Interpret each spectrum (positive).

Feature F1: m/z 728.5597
+++ > 50 %: m/z 184.0739
++ 15–50 %: m/z 337.2741 [C21H37O3+]
+ ≤ 15 %: m/z 392.2946 [C27H38NO+]	125.0007 [C2H6O4P+]	728.5615 [precursor]	587.5374 [C39H71O3+]	338.2788	294.3129	588.5420	460.2833
Call: Ion formula C41H79NO7P+; adduct and structure open. Class: Glycerophospholipids. Confidence 0.94. RT = 12.8 min

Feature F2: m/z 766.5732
+++ > 50 %: m/z 184.0734
++ 15–50 %: m/z 185.0765
+ ≤ 15 %: m/z 762.5930	763.5965	186.0778	124.9998 [C2H6O4P+]	86.0957	766.5731 [precursor]	764.6021
Call: ether phosphatidylcholine; PC O-36:5; C44H80NO7P; [M+H]+. RT = 12.9 min

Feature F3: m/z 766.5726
+++ > 50 %: m/z 184.0735
++ 15–50 %: m/z 185.0770
+ ≤ 15 %: m/z 762.5931	763.5950	186.0779	124.9996 [C2H6O4P+]	766.5722 [precursor]
Call: Lipid: PC O-36:5 (C44H80NO7P, [M+H]+). RT = 12.9 min

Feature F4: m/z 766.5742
+++ > 50 %: m/z 184.0735
++ 15–50 %: m/z 185.0770
+ ≤ 15 %: m/z 762.5925	763.5952	186.0784	125.0001 [C2H6O4P+]	86.0962	766.5715 [precursor]
Call: [M+H]+ of PC O-36:5, C44H80NO7P (rule-based lipid annotation). RT = 12.9 min

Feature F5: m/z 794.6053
+++ > 50 %: m/z 184.0733
+ ≤ 15 %: m/z 794.6058 [precursor]	124.9996 [C2H6O4P+]	185.0741	146.9834	86.0958	792.5937
Call: C46H85NO7P+; most likely C46H84NO7P as [M+H]+. No structure assigned. Class: Glycerophospholipids. Confidence 0.96. RT = 13.4 min

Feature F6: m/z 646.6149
+++ > 50 %: m/z 262.2540 [C18H32N+]
++ 15–50 %: m/z 628.6075	264.2657	629.6082 [C42H79NO2+•]	643.5251
+ ≤ 15 %: m/z 263.2548	643.5799	630.6107	250.2504	280.2669
Call: C42H80NO3+; most likely C42H79NO3 as [M+H]+. No structure assigned. Confidence 0.98. RT = 13.8 min

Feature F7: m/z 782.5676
+++ > 50 %: m/z 184.0731	782.5673 [precursor]
++ 15–50 %: m/z 146.9814 [C2H5NaO4P+]
+ ≤ 15 %: m/z 599.4991 [C37H68NaO4+]	577.5192	723.4949 [C39H73NaO8P+]	86.0965 [C5H12N+]	125.0008 [C2H6O4P+]	600.5044	578.5208
Call: Ion formula C42H82NNaO8P+; adduct and structure open. Class: Glycerophospholipids. Confidence 0.97. RT = 13.9 min

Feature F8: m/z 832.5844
+++ > 50 %: m/z 184.0737
++ 15–50 %: m/z 832.5851 [precursor]
+ ≤ 15 %: m/z 649.5190	146.9818	86.0956 [C5H12N+]	125.0004 [C2H6O4P+]	185.0764	773.5176
Call: C48H83NO8P+; most likely C48H82NO8P as [M+H]+. No structure assigned. Confidence 0.98. RT = 13.9 min

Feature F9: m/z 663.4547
+++ > 50 %: m/z 495.2639 [C30H40O4P+]	663.4557 [precursor]	439.2028 [C26H32O4P+]
++ 15–50 %: m/z 327.0768 [C18H16O4P+]	551.3326	607.3922 [C38H56O4P+]	383.1393 [C22H24O4P+]	496.2706	552.3342	328.0852 [C18H17O4P+•]
Call: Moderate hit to Tris(2,4-di-tert-butylphenyl)phosphate, CC(C)(C)c1ccc(OP(=O)(Oc2ccc(C(C)(C)C)cc2C(C)(C)C)Oc2ccc(C(C)(C)C)cc2C(C)(C)C)c(C(C)(C)C)c1; C42H63O4P as [M+H]+. The formula is firmer than the structure. RT = 14.4 min

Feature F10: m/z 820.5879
+++ > 50 %: m/z 184.0733
++ 15–50 %: m/z 146.9807	818.6082	761.5916
+ ≤ 15 %: m/z 760.5885	817.5938	185.0773	782.5589	816.5856	86.0956 [C5H12N+]
Call: Tentative composition C47H83NO8P+. RT = 14.5 min

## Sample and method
MS platform: maXis 4G
Study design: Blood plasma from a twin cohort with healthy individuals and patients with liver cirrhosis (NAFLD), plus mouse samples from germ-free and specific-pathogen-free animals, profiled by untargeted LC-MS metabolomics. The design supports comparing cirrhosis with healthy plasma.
Run details: run type: blank
Title: Nobel twin study blood plasma
